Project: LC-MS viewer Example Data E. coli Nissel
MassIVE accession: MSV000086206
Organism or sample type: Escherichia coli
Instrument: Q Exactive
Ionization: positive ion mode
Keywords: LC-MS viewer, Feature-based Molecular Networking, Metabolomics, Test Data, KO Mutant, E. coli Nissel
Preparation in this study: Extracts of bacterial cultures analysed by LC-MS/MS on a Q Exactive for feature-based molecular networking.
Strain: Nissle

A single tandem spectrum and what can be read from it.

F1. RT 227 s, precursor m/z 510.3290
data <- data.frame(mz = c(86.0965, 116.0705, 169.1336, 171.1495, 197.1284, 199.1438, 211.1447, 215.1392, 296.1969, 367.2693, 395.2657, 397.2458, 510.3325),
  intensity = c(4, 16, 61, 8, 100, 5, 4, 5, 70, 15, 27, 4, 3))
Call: Fragment formulas: 296.1969 C15H26N3O3+, 197.1284 C10H17N2O2+. Ion C25H44N5O6+, likely [M+H]+ of C25H43N5O6; structure open. Likely class: Polypeptides.
Ranked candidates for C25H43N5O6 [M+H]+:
- CC(C)C(NC(=O)C1CCCN1)C(=O)NC(C(=O)NC(C(=O)N1CCCC1C(=O)O)C(C)C)C(C)C (in silico) 0.09
- CC(C)C(N)C(=O)N1CCCC1C(=O)NC(C(=O)NC(C(=O)N1CCCC1C(=O)O)C(C)C)C(C)C (in silico) 0.08
- something else 0.83
